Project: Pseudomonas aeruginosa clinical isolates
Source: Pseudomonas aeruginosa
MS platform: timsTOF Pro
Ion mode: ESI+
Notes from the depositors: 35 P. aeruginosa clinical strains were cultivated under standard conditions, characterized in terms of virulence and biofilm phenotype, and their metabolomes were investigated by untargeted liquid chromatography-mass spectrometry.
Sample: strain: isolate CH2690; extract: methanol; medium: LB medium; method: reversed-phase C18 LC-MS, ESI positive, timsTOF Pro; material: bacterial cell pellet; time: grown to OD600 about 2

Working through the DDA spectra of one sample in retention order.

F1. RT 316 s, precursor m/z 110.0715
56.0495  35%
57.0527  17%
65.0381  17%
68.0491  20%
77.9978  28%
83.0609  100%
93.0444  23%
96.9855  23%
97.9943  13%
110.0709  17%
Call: The ion is C5H8N3+. Possibly formed in the source.
Peak formulas, by exact mass: 110.0709: precursor | 93.0444: C5H5N2+ (NH3 lost) | 83.0609: C4H7N2+ (HCN lost) | 68.0491: C4H6N+ (CH2N2 lost) | 56.0495: C3H6N+ (C2H2N2 lost)

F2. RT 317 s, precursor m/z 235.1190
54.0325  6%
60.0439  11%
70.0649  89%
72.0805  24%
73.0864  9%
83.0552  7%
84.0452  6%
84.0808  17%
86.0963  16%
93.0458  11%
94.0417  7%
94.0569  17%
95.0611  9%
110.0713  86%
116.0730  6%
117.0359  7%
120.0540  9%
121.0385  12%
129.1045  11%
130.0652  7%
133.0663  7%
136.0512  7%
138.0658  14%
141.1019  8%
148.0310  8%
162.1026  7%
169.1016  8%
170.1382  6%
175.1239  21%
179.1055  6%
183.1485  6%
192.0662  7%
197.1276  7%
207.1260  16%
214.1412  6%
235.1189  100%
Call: [M+H]+ of C11H14N4O2: Cyclo(his-pro), O=C1C(Cc2cnc[nH]2)N=C(O)C2CCCN12. Class: Carboxylic acids and derivatives.
Peak formulas, by exact mass: 235.1189: precursor | 162.1026: C9H12N3+ (C2H3NO2 lost) | 141.1019: C7H13N2O+ (C4H2N2O lost) | 138.0658: C6H8N3O+ (C5H7NO lost) | 136.0512: C6H6N3O+ (C5H9NO lost) | 130.0652: C9H8N+ | 110.0713: C5H8N3+ histidine immonium | 86.0963: C5H12N+ | 84.0808: C5H10N+ | 84.0452: C4H6NO+ | 72.0805: C4H10N+ | 70.0649: C4H8N+ pyrrolinium (proline/pyrrolidine immonium) | 60.0439: C2H6NO+
Ranked candidates for C11H14N4O2 [M+H]+: Cyclo(his-pro), O=C1C(Cc2cnc[nH]2)N=C(O)C2CCCN12 1.00 | not listed 0.00

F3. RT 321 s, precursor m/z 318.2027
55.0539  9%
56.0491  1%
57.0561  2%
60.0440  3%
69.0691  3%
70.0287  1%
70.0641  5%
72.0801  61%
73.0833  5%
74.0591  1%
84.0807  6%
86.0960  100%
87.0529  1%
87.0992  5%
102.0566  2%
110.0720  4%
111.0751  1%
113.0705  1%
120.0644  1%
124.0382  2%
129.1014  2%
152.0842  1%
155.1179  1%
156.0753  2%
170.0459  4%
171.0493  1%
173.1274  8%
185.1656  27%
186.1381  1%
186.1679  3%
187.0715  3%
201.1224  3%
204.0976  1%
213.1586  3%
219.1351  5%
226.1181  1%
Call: Ion C14H28N3O5+, likely [M+H]+ of C14H27N3O5; structure open. Class: Polypeptides.
Peak formulas, by exact mass: 185.1656: C10H21N2O+ | 110.0720: C5H8N3+ | 86.0960: C5H12N+ | 84.0807: C5H10N+ | 72.0801: C4H10N+ | 55.0539: C4H7+
Ranked candidates for C14H27N3O5 [M+H]+: Val-Ile-Ser, CCC(C)C(NC(=O)C(N)C(C)C)C(=O)NC(CO)C(=O)O 0.13 | Val-Leu-Ser, CC(C)CC(NC(=O)C(N)C(C)C)C(=O)NC(CO)C(=O)O 0.06 | Ile-Val-Ser, CCC(C)C(N)C(=O)NC(C(=O)NC(CO)C(=O)O)C(C)C 0.06 | Leu-Val-Ser, CC(C)CC(N)C(=O)NC(C(=O)NC(CO)C(=O)O)C(C)C 0.03 | not listed 0.72
